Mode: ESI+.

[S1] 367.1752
67.0550 30 C5H7+
69.0343 40 C4H5O+
79.0551 32 C6H7+
81.0707 34 C6H9+
91.0549 61 C7H7+
93.0703 24 C7H9+
95.0495 35 C6H7O+
105.0703 46 C8H9+
117.0702 50 C9H9+
119.0860 40 C9H11+
121.0649 27 C8H9O+
128.0624 50 C10H8+•
129.0701 54 C10H9+
131.0860 36 C10H11+
141.0699 42 C11H9+
143.0858 60 C11H11+
145.0648 28 C10H9O+
145.1011 35 C11H13+
147.0807 29 C10H11O+
153.0698 25 C12H9+
154.0779 53 C12H10+•
155.0855 67 C12H11+
159.0805 22 C11H11O+
167.0858 37 C13H11+
169.1013 85 C13H13+ (loss of C6H14O7)
171.0803 24 C12H11O+ (loss of C7H16O6)
173.0964 33 C12H13O+ (loss of C7H14O6)
183.0807 21 C13H11O+ (loss of C6H16O6)
185.0962 24 C13H13O+ (loss of C6H14O6)
187.1124 27 C13H15O+ (loss of C6H12O6)
197.0962 92 C14H13O+ (loss of C5H14O6)
201.0913 33 C13H13O2+ (loss of C6H14O5)
215.1066 100 C14H15O2+ (loss of C5H12O5)
225.0911 50
243.1020 76
261.1122 96 C15H17O4+ (loss of C4H10O3)
ID: Ion C19H27O7+, likely [M+H]+ of C19H26O7; structure open. Likely class: Prenol lipids. Confidence 0.97. Energy setting: 27.5.

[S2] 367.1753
67.0552 21 C5H7+
79.0549 42 C6H7+
81.0706 19 C6H9+
91.0549 44 C7H7+
93.0705 31 C7H9+
97.0654 22 C6H9O+
105.0704 95 C8H9+
107.0497 19 C7H7O+
117.0703 29 C9H9+
119.0857 29 C9H11+
123.0441 24 C7H7O2+
128.0624 25 C10H8+•
129.0700 46 C10H9+
131.0859 30 C10H11+
141.0701 40 C11H9+
142.0777 22 C11H10+•
143.0857 46 C11H11+
145.0650 24 C10H9O+
145.1017 21 C11H13+
147.0804 23 C10H11O+
153.0697 22 C12H9+
154.0780 50 C12H10+•
155.0856 35 C12H11+
157.1012 19 C12H13+
169.1012 98 C13H13+ (loss of C6H14O7)
171.1172 19 C13H15+ (loss of C6H12O7)
173.0963 25 C12H13O+ (loss of C7H14O6)
179.0852 22 C14H11+ (loss of C5H16O7)
185.0964 20 C13H13O+ (loss of C6H14O6)
187.1121 34 C13H15O+ (loss of C6H12O6)
197.0965 87 C14H13O+ (loss of C5H14O6)
201.0911 27 C13H13O2+ (loss of C6H14O5)
215.1070 100 C14H15O2+ (loss of C5H12O5)
225.0909 49
243.1018 77
261.1123 26 C15H17O4+ (loss of C4H10O3)
ID: Ion C19H27O7+, likely [M+H]+ of C19H26O7; structure open. Likely class: Prenol lipids. Confidence 0.98. Energy setting: 27.5.

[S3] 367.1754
69.0344 34 C4H5O+
79.0549 32 C6H7+
81.0706 28 C6H9+
91.0549 45 C7H7+
93.0705 27 C7H9+
95.0497 20 C6H7O+
99.0447 34 C5H7O2+
105.0704 64 C8H9+
107.0859 19 C8H11+
117.0703 20 C9H9+
119.0860 23 C9H11+
121.0652 19 C8H9O+
129.0703 43 C10H9+
131.0856 43 C10H11+
133.0651 24 C9H9O+
141.0700 23 C11H9+
142.0784 20 C11H10+•
143.0856 44 C11H11+
145.1013 29 C11H13+
155.0861 28 C12H11+
156.0934 19 C12H12+•
157.1014 37 C12H13+
159.0806 32 C11H11O+
166.0777 25 C13H10+•
169.1008 19 C13H13+ (loss of C6H14O7)
171.1170 36 C13H15+ (loss of C6H12O7)
173.0966 19 C12H13O+ (loss of C7H14O6)
181.1015 56 C14H13+ (loss of C5H14O7)
185.0962 19 C13H13O+ (loss of C6H14O6)
199.1120 69 C14H15O+ (loss of C5H12O6)
215.1071 29 C14H15O2+ (loss of C5H12O5)
217.1227 49 C14H17O2+ (loss of C5H10O5)
227.1068 58
245.1174 71 C15H17O3+ (loss of C4H10O4)
263.1280 57 C15H19O4+ (loss of C4H8O3)
367.1744 100 C19H27O7+ (precursor)
ID: Ion C19H27O7+, likely [M+H]+ of C19H26O7; structure open. Likely class: Prenol lipids. Confidence 0.93. Energy setting: 27.5.

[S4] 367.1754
67.0550 36 C5H7+
69.0344 45 C4H5O+
79.0550 65 C6H7+
81.0706 98 C6H9+
91.0549 74 C7H7+
93.0705 57 C7H9+
95.0498 39 C6H7O+
95.0860 33 C7H11+
97.0652 31 C6H9O+
99.0446 53 C5H7O2+
105.0703 96 C8H9+
107.0860 54 C8H11+
117.0703 38 C9H9+
119.0858 56 C9H11+
121.0650 37 C8H9O+
129.0701 53 C10H9+
131.0858 48 C10H11+
133.0652 31 C9H9O+
141.0699 31 C11H9+
143.0856 52 C11H11+
145.1012 35 C11H13+
147.1171 96 C11H15+
155.0855 31 C12H11+
157.1013 56 C12H13+
159.0810 37 C11H11O+
165.1276 61 C11H17O+
169.1007 31 C13H13+ (loss of C6H14O7)
171.1173 63 C13H15+ (loss of C6H12O7)
175.1119 32 C12H15O+ (loss of C7H12O6)
181.1013 52 C14H13+ (loss of C5H14O7)
193.1223 42 C12H17O2+ (loss of C7H10O5)
199.1120 91 C14H15O+ (loss of C5H12O6)
217.1223 79 C14H17O2+ (loss of C5H10O5)
227.1068 70
245.1174 100 C15H17O3+ (loss of C4H10O4)
263.1281 72 C15H19O4+ (loss of C4H8O3)
ID: Ion C19H27O7+, likely [M+H]+ of C19H26O7; structure open. Likely class: Prenol lipids. Confidence 0.93. Energy setting: 27.5.

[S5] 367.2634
55.0552 22 C4H7+
67.0551 50 C5H7+
69.0709 32 C5H9+
79.0550 36 C6H7+
81.0707 60 C6H9+
91.0548 52 C7H7+
93.0705 83 C7H9+
95.0498 26 C6H7O+
95.0861 62 C7H11+
105.0704 88 C8H9+
107.0861 59 C8H11+
109.0652 18 C7H9O+
109.1016 46 C8H13+
119.0859 100 C9H11+
121.1015 40 C9H13+
129.0703 19 C10H9+
131.0860 47 C10H11+
133.1014 54 C10H13+
135.1172 19 C10H15+
142.0777 21 C11H10+•
143.0858 33 C11H11+
145.1014 67 C11H13+
147.1169 19 C11H15+
149.0963 15 C10H13O+
156.0939 15 C12H12+•
157.1014 47 C12H13+
159.1172 43 C12H15+
161.0963 34 C11H13O+
169.1013 21 C13H13+ (loss of C12H22O2)
171.1170 24 C13H15+ (loss of C12H20O2)
173.1335 22 C13H17+ (loss of C12H18O2)
183.1167 22 C14H15+ (loss of C11H20O2)
185.1331 15 C14H17+ (loss of C11H18O2)
197.1329 17 C15H17+ (loss of C10H18O2)
209.1331 18 C16H17+ (loss of C9H18O2)
367.2615 15 C25H35O2+ (precursor)
ID: The ion is C25H35O2+. Likely class: Prenol lipids. Confidence 0.99. Energy setting: 27.5.
Possible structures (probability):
0.19 CC(C=O)=CC=CC=C(C)C=CC=C(C)C=CC1C(C)=CC(O)CC1(C)C as [M+H]+
0.08 CC(C=O)=CC=CC=C(C)C=CC=C(C)C=CC1(O)C(C)(C)CCCC1(C)O as [M+H-H2O]+
0.73 none of these

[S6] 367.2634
55.0551 25 C4H7+
67.0551 35 C5H7+
69.0707 30 C5H9+
79.0549 38 C6H7+
81.0706 60 C6H9+
91.0548 49 C7H7+
93.0704 100 C7H9+
95.0498 24 C6H7O+
95.0861 54 C7H11+
105.0704 78 C8H9+
107.0859 55 C8H11+
109.0653 21 C7H9O+
109.1017 30 C8H13+
119.0859 52 C9H11+
121.0650 13 C8H9O+
121.1014 51 C9H13+
123.0807 20 C8H11O+
123.1170 16 C9H15+
129.0700 14 C10H9+
131.0859 28 C10H11+
133.1013 27 C10H13+
135.0806 53 C9H11O+
142.0782 24 C11H10+•
143.0856 25 C11H11+
145.1014 43 C11H13+
147.1164 23 C11H15+
149.0963 33 C10H13O+
157.1015 45 C12H13+
161.0960 22 C11H13O+
175.1119 16 C12H15O+ (loss of C13H20O)
185.1324 17 C14H17+ (loss of C11H18O2)
191.1433 34 C13H19O+ (loss of C12H16O)
203.1427 30
205.1590 90 C14H21O+ (loss of C11H14O)
218.1666 25 C15H22O+•
367.2637 70 C25H35O2+ (precursor)
ID: The ion is C25H35O2+. Confidence 0.99. Energy setting: 27.5.
Possible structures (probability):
0.19 CC(C=O)=CC=CC=C(C)C=CC=C(C)C=CC1C(C)=CC(O)CC1(C)C as [M+H]+
0.08 CC(C=O)=CC=CC=C(C)C=CC=C(C)C=CC1(O)C(C)(C)CCCC1(C)O as [M+H-H2O]+
0.73 none of these

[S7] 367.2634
55.0552 27 C4H7+
67.0551 46 C5H7+
69.0707 25 C5H9+
79.0551 42 C6H7+
81.0706 54 C6H9+
91.0549 63 C7H7+
93.0705 87 C7H9+
95.0498 38 C6H7O+
95.0861 61 C7H11+
105.0704 92 C8H9+
107.0861 68 C8H11+
109.1017 38 C8H13+
117.0703 23 C9H9+
119.0860 100 C9H11+
121.1015 54 C9H13+
129.0704 21 C10H9+
131.0858 70 C10H11+
133.1015 69 C10H13+
135.1168 24 C10H15+
142.0779 24 C11H10+•
143.0858 48 C11H11+
145.1014 66 C11H13+
147.1171 23 C11H15+
155.0855 20 C12H11+
157.1016 56 C12H13+
159.1172 39 C12H15+
161.0965 45 C11H13O+
169.1016 24 C13H13+ (loss of C12H22O2)
171.1171 32 C13H15+ (loss of C12H20O2)
173.1327 25 C13H17+ (loss of C12H18O2)
175.1486 20 C13H19+ (loss of C12H16O2)
183.1171 24 C14H15+ (loss of C11H20O2)
185.1327 18 C14H17+ (loss of C11H18O2)
197.1332 20 C15H17+ (loss of C10H18O2)
209.1331 22 C16H17+ (loss of C9H18O2)
227.1433 18 C16H19O+ (loss of C9H16O)
ID: The ion is C25H35O2+. Likely class: Prenol lipids. Confidence 0.99. Energy setting: 27.5.

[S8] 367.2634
55.0552 22 C4H7+
67.0551 50 C5H7+
69.0709 32 C5H9+
79.0550 36 C6H7+
81.0707 60 C6H9+
91.0548 52 C7H7+
93.0705 83 C7H9+
95.0498 26 C6H7O+
95.0861 62 C7H11+
105.0704 88 C8H9+
107.0861 59 C8H11+
109.0652 18 C7H9O+
109.1016 46 C8H13+
119.0859 100 C9H11+
121.1015 40 C9H13+
129.0703 19 C10H9+
131.0860 47 C10H11+
133.1014 54 C10H13+
135.1172 19 C10H15+
142.0777 21 C11H10+•
143.0858 33 C11H11+
145.1014 67 C11H13+
147.1169 19 C11H15+
149.0963 15 C10H13O+
156.0939 15 C12H12+•
157.1014 47 C12H13+
159.1172 43 C12H15+
161.0963 34 C11H13O+
169.1013 21 C13H13+ (loss of C12H22O2)
171.1170 24 C13H15+ (loss of C12H20O2)
173.1335 22 C13H17+ (loss of C12H18O2)
183.1167 22 C14H15+ (loss of C11H20O2)
185.1331 15 C14H17+ (loss of C11H18O2)
197.1329 17 C15H17+ (loss of C10H18O2)
209.1331 18 C16H17+ (loss of C9H18O2)
367.2615 15 C25H35O2+ (precursor)
ID: The ion is C25H35O2+. Likely class: Prenol lipids. Confidence 0.99. Energy setting: 27.5.
Possible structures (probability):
0.19 CC(C=O)=CC=CC=C(C)C=CC=C(C)C=CC1C(C)=CC(O)CC1(C)C as [M+H]+
0.08 CC(C=O)=CC=CC=C(C)C=CC=C(C)C=CC1(O)C(C)(C)CCCC1(C)O as [M+H-H2O]+
0.73 none of these

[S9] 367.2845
55.0552 38 C4H7+
57.0708 37 C4H9+
67.0551 37 C5H7+
69.0707 58 C5H9+
71.0864 18 C5H11+
79.0550 94 C6H7+
81.0707 46 C6H9+
83.0499 23 C5H7O+
83.0863 37 C6H11+
91.0548 31 C7H7+
93.0705 100 C7H9+
95.0861 42 C7H11+
97.0654 22 C6H9O+
97.1019 30 C7H13+
105.0704 36 C8H9+
107.0497 16 C7H7O+
107.0859 57 C8H11+
109.1015 20 C8H13+
111.1172 11 C8H15+
119.0859 35 C9H11+
121.0655 16 C8H9O+
121.1015 48 C9H13+
125.0600 27 C7H9O2+
131.0856 24 C10H11+
133.1014 18 C10H13+
135.1171 27 C10H15+
139.0756 30 C8H11O2+
145.1012 23 C11H13+
149.0968 14 C10H13O+
159.1169 12 C12H15+
205.1585 18 C14H21O+ (loss of C8H18O3)
261.2578 57 C19H33+ (loss of C3H6O4)
303.2683 11 C21H35O+ (loss of CH2O2 + H2O)
321.2793 15 C21H37O2+ (loss of CH2O2)
331.2632 12 C22H35O2+ (loss of 2 H2O)
349.2735 13
ID: The ion is C22H39O4+. Confidence 0.99. Energy setting: 27.5.

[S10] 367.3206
55.0551 15 C4H7+
57.0708 13 C4H9+
67.0551 16 C5H7+
69.0343 20 C4H5O+
69.0707 16 C5H9+
71.0135 5 C3H3O2+
71.0500 4 C4H7O+
71.0864 7 C5H11+
79.0550 8 C6H7+
81.0706 20 C6H9+
83.0498 5 C5H7O+
83.0861 14 C6H11+
85.0291 100 C4H5O2+
85.0654 4
85.1018 5 C6H13+
91.0548 4
93.0705 6 C7H9+
95.0496 6 C6H7O+
95.0862 18 C7H11+
97.0654 12 C6H9O+
97.1019 9 C7H13+
105.0703 4
107.0861 5 C8H11+
109.0652 4
109.1016 8 C8H13+
111.0444 14 C6H7O2+
113.0600 7 C6H9O2+
121.1014 4 C9H13+
123.1172 4 C9H15+
127.0757 11 C7H11O2+
135.1168 4
291.2685 7 C20H35O+ (loss of C3H8O2)
305.2844 7 C21H37O+ (loss of C2H6O2)
307.2996 10 C21H39O+ (loss of C2H4O2)
349.3104 41 C23H41O2+ (loss of H2O)
367.3208 15 C23H43O3+ (precursor)
ID: Formula only (level 4): ion C23H43O3+; adduct uncertain. Energy setting: 27.5.

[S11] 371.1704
53.0396 14 C4H5+
67.0552 32 C5H7+
69.0344 23 C4H5O+
69.0708 10 C5H9+
71.0500 10 C4H7O+
79.0549 25 C6H7+
81.0342 100 C5H5O+
81.0706 44 C6H9+
85.0292 12 C4H5O2+
91.0549 26 C7H7+
93.0705 54 C7H9+
95.0861 39 C7H11+
99.0446 14 C5H7O2+
105.0704 26 C8H9+
107.0861 36 C8H11+
109.0290 39 C6H5O2+
109.0654 13 C7H9O+
109.1016 17 C8H13+
111.0810 11 C7H11O+
119.0859 24 C9H11+
121.0649 10 C8H9O+
121.1015 30 C9H13+
127.0393 30 C6H7O3+
133.1014 13 C10H13+
135.1172 16 C10H15+
145.1014 19 C11H13+
149.0963 20 C10H13O+
163.1119 43 C11H15O+
167.1069 28 C10H15O2+
169.0862 15 C9H13O3+
181.1225 10 C11H17O2+ (loss of C7H10O6)
191.1068 23 C12H15O2+ (loss of C6H12O6)
203.1797 12 C15H23+ (loss of C3H4O8)
209.1175 10 C12H17O3+ (loss of C6H10O5)
227.1272 11
371.1707 15 C18H27O8+ (precursor)
ID: The ion is C18H27O8+. Confidence 0.99. Energy setting: 27.5.

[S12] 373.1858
53.0395 9 C4H5+
55.0552 15 C4H7+
57.0344 24 C3H5O+
67.0551 76 C5H7+
69.0343 46 C4H5O+
69.0704 5 C5H9+
71.0500 12 C4H7O+
79.0548 6 C6H7+
81.0342 58 C5H5O+
81.0706 15 C6H9+
83.0498 18 C5H7O+
83.0865 6 C6H11+
85.0291 18 C4H5O2+
87.0448 8 C4H7O2+
91.0547 8 C7H7+
93.0704 7 C7H9+
95.0495 5 C6H7O+
95.0862 8 C7H11+
97.0290 24 C5H5O2+
97.1016 5 C7H13+
99.0446 10 C5H7O2+
105.0702 5 C8H9+
109.0288 11 C6H5O2+
109.1015 63 C8H13+
111.0444 9 C6H7O2+
119.0861 8 C9H11+
125.0960 7 C8H13O+
127.0392 19 C6H7O3+
129.0547 6 C6H9O3+
137.0961 5 C9H13O+
155.1068 12 C9H15O2+
173.1175 49 C9H17O3+
189.1119 7 C9H17O4+ (loss of C9H12O4)
229.1434 9 C12H21O4+ (loss of C6H8O4)
299.1489 11 C15H23O6+ (loss of C3H6O2)
373.1857 100 C18H29O8+ (precursor)
ID: The ion is C18H29O8+. Confidence 0.96. Energy setting: 27.5.

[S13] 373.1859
53.0395 8 C4H5+
55.0551 14 C4H7+
57.0344 19 C3H5O+
59.0500 5 C3H7O+
67.0551 68 C5H7+
69.0344 47 C4H5O+
71.0500 9 C4H7O+
79.0549 5 C6H7+
81.0342 49 C5H5O+
81.0706 13 C6H9+
83.0499 16 C5H7O+
83.0862 7 C6H11+
85.0291 18 C4H5O2+
87.0447 4 C4H7O2+
91.0550 9 C7H7+
93.0705 5 C7H9+
95.0860 7 C7H11+
97.0290 26 C5H5O2+
99.0445 10 C5H7O2+
107.0859 5 C8H11+
109.0288 14 C6H5O2+
109.1016 72 C8H13+
111.0449 9 C6H7O2+
111.0811 4 C7H11O+
119.0857 8 C9H11+
125.0962 4 C8H13O+
127.0391 20 C6H7O3+
129.0549 7 C6H9O3+
137.0958 6 C9H13O+
155.1066 13 C9H15O2+
173.1176 51 C9H17O3+
189.1124 7 C9H17O4+ (loss of C9H12O4)
209.1179 5 C12H17O3+ (loss of C6H12O5)
229.1447 9 C12H21O4+ (loss of C6H8O4)
299.1485 10
373.1860 100 C18H29O8+ (precursor)
ID: The ion is C18H29O8+. Confidence 0.96. Energy setting: 27.5.

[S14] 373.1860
53.0395 8 C4H5+
55.0551 15 C4H7+
57.0344 24 C3H5O+
59.0500 4 C3H7O+
67.0551 76 C5H7+
69.0344 51 C4H5O+
71.0500 11 C4H7O+
79.0548 6 C6H7+
81.0342 56 C5H5O+
81.0707 17 C6H9+
83.0499 21 C5H7O+
83.0863 7 C6H11+
85.0291 17 C4H5O2+
87.0446 5 C4H7O2+
91.0548 6 C7H7+
93.0707 5 C7H9+
95.0861 7 C7H11+
97.0290 28 C5H5O2+
99.0447 11 C5H7O2+
107.0858 6 C8H11+
109.0290 13 C6H5O2+
109.1017 71 C8H13+
111.0446 12 C6H7O2+
119.0859 7 C9H11+
125.0964 6 C8H13O+
127.0392 22 C6H7O3+
129.0553 8 C6H9O3+
137.0962 7 C9H13O+
155.1070 12 C9H15O2+
173.0452 5 C7H9O5+
173.1175 51 C9H17O3+
189.1133 8 C9H17O4+ (loss of C9H12O4)
229.1432 10 C12H21O4+ (loss of C6H8O4)
299.1490 10 C15H23O6+ (loss of C3H6O2)
355.1751 4 C18H27O7+ (loss of H2O)
373.1859 100 C18H29O8+ (precursor)
ID: The ion is C18H29O8+. Confidence 0.96. Energy setting: 27.5.

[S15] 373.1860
53.0395 10 C4H5+
55.0552 14 C4H7+
57.0344 24 C3H5O+
59.0499 5 C3H7O+
67.0551 78 C5H7+
69.0344 46 C4H5O+
69.0706 5 C5H9+
71.0500 9 C4H7O+
79.0552 6 C6H7+
81.0343 54 C5H5O+
81.0708 13 C6H9+
83.0499 19 C5H7O+
83.0863 7 C6H11+
85.0292 18 C4H5O2+
87.0447 4 C4H7O2+
91.0550 10 C7H7+
93.0704 6 C7H9+
95.0864 7 C7H11+
97.0290 28 C5H5O2+
97.1018 7 C7H13+
99.0448 10 C5H7O2+
105.0705 5 C8H9+
107.0857 4 C8H11+
109.0290 14 C6H5O2+
109.1017 72 C8H13+
111.0444 10 C6H7O2+
119.0859 10 C9H11+
125.0964 7 C8H13O+
127.0391 22 C6H7O3+
129.0550 8 C6H9O3+
155.1068 12 C9H15O2+
173.1175 47 C9H17O3+
189.1125 8 C9H17O4+ (loss of C9H12O4)
229.1431 10
299.1489 11 C15H23O6+ (loss of C3H6O2)
373.1860 100 C18H29O8+ (precursor)
ID: The ion is C18H29O8+. Confidence 0.96. Energy setting: 27.5.

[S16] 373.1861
53.0396 7 C4H5+
55.0552 13 C4H7+
57.0344 25 C3H5O+
59.0499 5 C3H7O+
67.0551 73 C5H7+
69.0344 45 C4H5O+
71.0501 9 C4H7O+
79.0549 5 C6H7+
81.0343 58 C5H5O+
81.0707 12 C6H9+
83.0500 20 C5H7O+
83.0861 5 C6H11+
85.0291 18 C4H5O2+
91.0549 7 C7H7+
93.0704 5 C7H9+
95.0861 6 C7H11+
97.0290 26 C5H5O2+
97.1018 4 C7H13+
99.0447 10 C5H7O2+
107.0858 5 C8H11+
109.0289 13 C6H5O2+
109.1017 62 C8H13+
111.0445 11 C6H7O2+
119.0859 7 C9H11+
125.0963 6 C8H13O+
127.0393 20 C6H7O3+
129.0552 7 C6H9O3+
137.0962 6 C9H13O+
155.1070 11 C9H15O2+
173.0448 4 C7H9O5+
173.1176 47 C9H17O3+
189.1119 7 C9H17O4+ (loss of C9H12O4)
209.1176 4 C12H17O3+ (loss of C6H12O5)
229.1441 9 C12H21O4+ (loss of C6H8O4)
299.1483 12
373.1859 100 C18H29O8+ (precursor)
ID: The ion is C18H29O8+. Confidence 0.96. Energy setting: 27.5.

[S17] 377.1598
53.0393 7 C4H5+
55.0552 77 C4H7+
67.0550 5 C5H7+
79.0550 9 C6H7+
83.0499 100 C5H7O+
91.0548 14 C7H7+
93.0704 7 C7H9+
95.0496 12 C6H7O+
105.0704 12 C8H9+
111.0445 14 C6H7O2+
115.0547 6 C9H7+
117.0705 9 C9H9+
121.0652 5 C8H9O+
128.0621 12 C10H8+•
129.0705 10 C10H9+
133.0649 6 C9H9O+
135.0806 8 C9H11O+
141.0698 9 C11H9+
142.0780 14 C11H10+•
143.0862 9 C11H11+
145.0648 7 C10H9O+
152.0623 7
155.0856 6 C12H11+
157.1011 8 C12H13+
159.0811 8 C11H11O+
167.0857 11 C13H11+
171.0801 9 C12H11O+
185.0963 23 C13H13O+ (loss of C7H12O6)
187.0758 7 C12H11O2+ (loss of C8H14O5)
195.0806 11 C14H11O+ (loss of C6H14O6)
213.0914 22 C14H13O2+ (loss of C6H12O5)
231.1017 9 C14H15O3+ (loss of C6H10O4)
241.0866 12 C15H13O3+ (loss of C5H12O4)
259.0970 13 C15H15O4+ (loss of C5H10O3)
277.1081 6 C15H17O5+ (loss of C5H8O2)
347.0395 11
ID: Ion C20H25O7+, likely [M+H]+ of C20H24O7; structure open. Confidence 0.96. Energy setting: 27.5.

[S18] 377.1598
55.0551 89 C4H7+
67.0550 21 C5H7+
69.0343 27 C4H5O+
69.0708 25 C5H9+
79.0550 17 C6H7+
81.0707 21 C6H9+
83.0498 100 C5H7O+
91.0547 22 C7H7+
95.0499 17 C6H7O+
97.0290 19 C5H5O2+
105.0704 24 C8H9+
109.0652 28 C7H9O+
117.0701 22 C9H9+
128.0623 31 C10H8+•
129.0701 27 C10H9+
129.1273 23 C8H17O+
137.0595 42 C8H9O2+
141.0699 23 C11H9+
142.0779 42 C11H10+•
143.0859 29 C11H11+
145.0649 17 C10H9O+
147.0808 16 C10H11O+
152.0620 52 C12H8+•
153.0699 19 C12H9+
154.0779 20 C12H10+•
157.1012 29 C12H13+
167.0855 51 C13H11+
169.1016 19 C13H13+
171.0808 22 C12H11O+
185.0961 51 C13H13O+ (loss of C7H12O6)
195.0807 58 C14H11O+ (loss of C6H14O6)
213.0914 54 C14H13O2+ (loss of C6H12O5)
223.0743 22
231.1017 17 C14H15O3+ (loss of C6H10O4)
241.0867 20 C15H13O3+ (loss of C5H12O4)
259.0964 25 C15H15O4+ (loss of C5H10O3)
ID: Ion C20H25O7+, likely [M+H]+ of C20H24O7; structure open. Confidence 0.96. Energy setting: 27.5.

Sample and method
Study organism: Helianthus annuus
MS platform: Q Exactive
Dataset: Reference metabolome of Helianthus annuus, several tissues, redundant spectra removed
